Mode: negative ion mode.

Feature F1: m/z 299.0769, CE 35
137.0244	100 = C7H5O3-
138.0277	3
Call: C13H15O8-; most likely C13H16O8 as [M-H]-. No structure assigned. Confidence 0.99. Retention 34.7 min.

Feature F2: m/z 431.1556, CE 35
149.0453	100 = C5H9O5-
299.1133	80 = C14H19O7-
191.0561	29 = C7H11O6-
179.0559	13 = C6H11O6-
161.0456	13 = C6H9O5-
251.0772	4 = C9H15O8-
394.8120	4
293.0867	4
Call: The ion is C19H27O11-. Confidence 1.00. Retention 33.1 min.

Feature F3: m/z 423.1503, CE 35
363.1291	100 = C15H23O10-
175.0245	69 = C6H7O6-
405.1401	33 = C17H25O11-
173.0453	31 = C7H9O5-
157.0140	19 = C6H5O5-
361.1506	14 = C16H25O9-
305.1240	14 = C13H21O8-
387.1299	10 = C17H23O10-
179.0559	9 = C6H11O6-
191.0559	9 = C7H11O6-
Call: The ion is C17H27O12-. Confidence 0.97. Retention 32.3 min.

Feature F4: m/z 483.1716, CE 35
321.1194	100 = C13H21O9-
159.0663	30 = C7H11O4-
261.0984	10 = C11H17O7-
439.0576	7
231.0879	6 = C10H15O6-
183.0662	3
Call: Ion formula probably C19H31O14-. Confidence 0.79. Retention 32.7 min.

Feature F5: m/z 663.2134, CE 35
381.1191	100 = C18H21O9-
339.1094	51 = C16H19O8-
305.0887	48 = C12H17O9-
219.0666	47 = C12H11O4-
243.0666	46 = C14H11O4-
401.1292	42 = C14H25O13-
263.0778	41 = C10H15O8-
399.1299	40 = C18H23O10-
221.0669	38 = C8H13O7-
201.0558	31 = C12H9O3-
Call: C28H39O18-; most likely C28H40O18 as [M-H]-. No structure assigned. Confidence 0.88. Retention 34.4 min.

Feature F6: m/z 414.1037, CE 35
252.0509	100 = C11H10NO6-
136.0402	45 = C7H6NO2-
234.0406	19 = C11H8NO5-
396.0933	15 = C17H18NO10-
298.0929	9 = C13H16NO7-
137.0242	5 = C7H5O3-
208.0612	4
253.0543	4
299.0771	3
Call: C17H20NO11-; most likely C17H21NO11 as [M-H]-. No structure assigned. Class: Carboxylic acids and derivatives. Confidence 0.99. Retention 33.9 min.

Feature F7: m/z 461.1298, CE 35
293.0872	100 = C11H17O9-
401.1083	72 = C17H21O11-
371.0977	40 = C16H19O10-
167.0347	21 = C8H7O4-
294.0908	11
149.0453	11 = C5H9O5-
402.1119	10
299.0766	8 = C13H15O8-
191.0558	7 = C7H11O6-
209.0455	7 = C10H9O5-
Call: Ion formula probably C19H25O13-. Confidence 0.85. Retention 33.2 min.

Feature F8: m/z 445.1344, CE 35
385.1133	100 = C17H21O10-
175.0245	41 = C6H7O6-
427.1240	39 = C19H23O11-
161.0452	31 = C6H9O5-
269.1027	31 = C13H17O6-
383.1342	29 = C18H23O9-
327.1084	13 = C15H19O8-
157.0139	11 = C6H5O5-
409.1153	7 = C19H21O10-
386.1182	5
Call: The ion is C19H25O12-. Class: Organooxygen compounds. Confidence 1.00. Retention 33.9 min.

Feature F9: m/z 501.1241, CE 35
163.0401	100 = C9H7O3-
325.0933	16 = C15H17O8-
337.0779	12 = C12H17O11-
357.0898	11
483.1156	9 = C21H23O13-
481.1405	6
175.0247	6 = C6H7O6-
439.1262	5 = C20H23O11-
425.1693	4
482.1086	3
Call: C21H25O14-; most likely C21H26O14 as [M-H]-. No structure assigned. Confidence 0.92. Retention 32.5 min.
Chance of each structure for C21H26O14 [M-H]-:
  O=C(O)C=Cc1ccc(OC2OC(CO)C(O)C(O)C2OC2OC(C(=O)O)C(O)C(O)C2O)cc1 (in silico), p=6%
  O=C(C=Cc1ccc(O)cc1)OC1OC(CO)C(O)C(O)C1OC1OC(C(=O)O)C(O)C(O)C1O, p=4%
  not listed, p=90%

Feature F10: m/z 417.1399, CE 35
311.0984	100 = C11H19O10-
152.0115	35 = C7H4O4-•
293.0883	16 = C11H17O9-
151.0401	15 = C8H7O3-
163.0401	11 = C9H7O3-
285.0619	10 = C12H13O8-
179.0350	10 = C9H7O4-
149.0459	10 = C5H9O5-
241.0726	8 = C11H13O6-
153.0195	5 = C7H5O4-
Call: C18H25O11-; most likely C18H26O11 as [M-H]-. No structure assigned. Confidence 0.95. Retention 34.6 min.
Chance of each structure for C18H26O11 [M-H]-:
  OCC1(O)COC(OCC2OC(OCc3ccc(O)cc3)C(O)C(O)C2O)C1O, p=27%
  OCC1OC(OCc2ccc(O)cc2)C(O)C(O)C1(O)C1OCC(O)(CO)C1O, p=6%
  Oc1ccc(COC2OC(COC3OCC(O)C(O)C3O)C(O)C(O)C2O)cc1, p=3%
  not listed, p=64%

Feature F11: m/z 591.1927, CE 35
411.1143	100 = C15H23O13-
179.0712	90 = C10H11O3-
562.0777	33
531.1703	30 = C23H31O14-
560.3269	29
519.2169	26
573.1850	25 = C25H33O15-
561.2026	23
481.1369	22 = C22H25O12-
562.9591	19
Call: The ion is C25H35O16-. Confidence 0.93. Retention 33.2 min.

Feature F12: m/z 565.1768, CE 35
357.1188	100 = C16H21O9-
562.0770	9
516.9803	7
481.1413	6
519.1816	6
519.2095	5
562.9586	5
518.8444	5
560.3256	4
516.2397	4
Call: The ion is C23H33O16-. Confidence 0.94. Retention 34.2 min.

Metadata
Listed for the study as a whole: Petroselinum crispum, blank sample
MS platform: LTQ-FT (Thermo Fisher Scientific)
Sample: tissue: root; treatment: cultivation shelf grown; cultivar: Paramount; organism: Petroselinum crispum
Data set: LC-MS analysis of parsley
Accession: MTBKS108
